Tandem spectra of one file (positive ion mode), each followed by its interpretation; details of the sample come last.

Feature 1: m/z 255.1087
95.061 5 C5H7N2+,
100.040 7,
110.072 100 C5H8N3+,
111.075 3,
122.072 2 C6H8N3+,
156.077 73 C6H10N3O2+ (loss of C4H5NO2),
157.081 3,
164.082 3 C8H10N3O+ (loss of C2H5NO3),
165.007 2,
181.109 12,
183.018 2,
191.023 3,
209.034 2,
209.104 14 C9H13N4O2+ (loss of CH2O2),
210.087 5,
237.099 7 C10H13N4O3+ (loss of H2O),
255.109 8 precursor
Result: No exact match. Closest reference: Ser-His, NC(CO)C(=O)NC(Cc1cnc[nH]1)C(=O)O ([M+H]+ 243.1088), shifted by +12.0000 (+C). That gives C10H14N4O4 ([M+H]+). The scaffold is a hypothesis. RT = 73 s

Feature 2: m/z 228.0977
70.066 24 C4H8N+,
97.077 7 C5H9N2+,
109.077 15 C6H9N2+,
114.067 14 C4H8N3O+,
115.965 8,
124.087 15 C6H10N3+,
133.975 7,
138.103 100 C7H12N3+ (loss of C2H2O4),
139.106 8,
152.069 17,
156.102 25 C8H14NO2+ (loss of CN2O2),
165.007 4,
170.092 22 C7H12N3O2+ (loss of C2H2O2),
182.093 14 C8H12N3O2+ (loss of CH2O2),
183.018 12,
193.988 7,
197.090 21,
198.088 12 C8H12N3O3+ (loss of CH2O)
Result: Ion C9H14N3O4+, likely [M+H]+ of C9H13N3O4; structure open. RT = 73 s.
Chance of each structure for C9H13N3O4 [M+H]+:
O=C(O)CC(NCCc1c[nH]cn1)C(=O)O: 0.08
Cn1cncc1CC(NCC(=O)O)C(=O)O (in silico): 0.05
2-(1-carboxyethylamino)-3-(1H-imidazol-5-yl)propanoic acid, CC(NC(Cc1cnc[nH]1)C(=O)O)C(=O)O: 0.03
Cn1cncc1CC(NC(=O)CO)C(=O)O (in silico): 0.03
not listed: 0.81

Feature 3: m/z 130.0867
55.019 2,
56.050 3,
56.966 4,
70.066 4 C4H8N+ (loss of C2H4O2),
70.943 3,
71.050 2,
84.082 100 C5H10N+ (loss of CH2O2),
84.960 4,
85.085 4,
88.953 2,
94.002 8,
97.008 3,
102.092 2,
103.007 13,
112.012 2,
130.087 24 precursor
Result: Ion C6H12NO2+, likely [M+H]+ of C6H11NO2; structure open. RT = 77 s

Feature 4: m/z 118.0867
55.055 11 C4H7+ (loss of CH5NO2),
56.943 2,
58.066 4 C3H8N+ (loss of C2H4O2),
59.074 3,
72.082 100 C4H10N+ (loss of CH2O2),
72.938 4,
73.085 3,
90.948 3,
94.002 21,
94.999 4,
99.004 4,
103.007 45,
104.004 7,
105.003 4,
112.012 11,
118.087 37 precursor
Result: Ion formula C5H12NO2+; adduct and structure open. Class: Carboxylic acids and derivatives. RT = 78 s

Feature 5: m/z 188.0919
56.966 7,
80.050 3,
81.071 3,
84.045 6 C4H6NO+,
84.082 17 C5H10N+,
84.960 3,
97.992 3,
102.056 7 C4H8NO2+ (loss of C4H6O2),
113.964 5,
116.002 2,
124.076 100 C7H10NO+ (loss of CH2O2 + H2O),
125.079 6,
126.092 33 C7H12NO+ (loss of CH2O3),
130.050 20 C5H8NO3+ (loss of C3H6O),
131.974 4,
142.087 30 C7H12NO2+ (loss of CH2O2),
170.081 5 C8H12NO3+ (loss of H2O),
188.092 16 precursor
Result: Ion C8H14NO4+, likely [M+H]+ of C8H13NO4; structure open. RT = 81 s

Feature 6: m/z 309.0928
74.061 3,
86.061 5 C4H8NO+,
88.040 7 C3H6NO2+,
114.055 11 C5H8NO2+,
132.066 74 C5H10NO3+,
160.061 100 C6H10NO4+,
161.065 4
Result: Ion C10H17N2O9+, likely [M+H]+ of C10H16N2O9; structure open. Class: Carboxylic acids and derivatives. RT = 81 s.
Chance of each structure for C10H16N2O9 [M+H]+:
O=C(O)CN(CC[N+]([O-])(CC(=O)O)CC(=O)O)CC(=O)O (in silico): 0.18
O=C(O)CN(CCN(CC(=O)O)C(O)C(=O)O)CC(=O)O: 0.14
not listed: 0.68

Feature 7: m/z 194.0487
56.051 9 C3H6N+,
74.025 29 C2H4NO2+,
75.027 4,
84.045 49 C4H6NO+,
84.961 11,
102.056 4 C4H8NO2+ (loss of C2H4O2S),
122.020 3,
130.050 100 C5H8NO3+ (loss of CH4OS),
135.044 3,
141.971 2,
142.978 3,
149.027 4,
155.976 3,
166.054 3,
170.975 4,
176.981 36,
188.925 3
Result: Ion C6H12NO4S+, likely [M+H]+ of C6H11NO4S; structure open. Class: Carboxylic acids and derivatives. RT = 84 s

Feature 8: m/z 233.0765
56.050 17 C3H6N+,
58.066 6 C3H8N+,
60.045 6 C2H6NO+,
70.066 8 C4H8N+,
74.061 4 C3H8NO+,
88.040 52 C3H6NO2+,
102.055 76 C4H8NO2+,
118.050 5 C4H8NO3+,
143.081 8 C6H11N2O2+ (loss of C2H2O4),
146.045 10 C5H8NO4+ (loss of C3H5NO2),
171.076 40 C7H11N2O3+ (loss of CH2O3),
172.084 11,
187.071 6 C7H11N2O4+ (loss of CH2O2),
189.087 4 C7H13N2O4+ (loss of CO2),
198.064 3,
215.066 6 C8H11N2O5+ (loss of H2O),
216.074 8 C8H12N2O5+•,
233.077 100 precursor
Result: Ion formula C8H13N2O6+; adduct and structure open. RT = 90 s

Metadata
Source: Equus caballus
Material: blood plasma
Method: dd-MS2 acquisition
Health: equine metabolic syndrome (EMS treated group)
Dataset: Metabolomics Workbench ST000244 - GNPS - Metabolomic Diagnosis in Horse
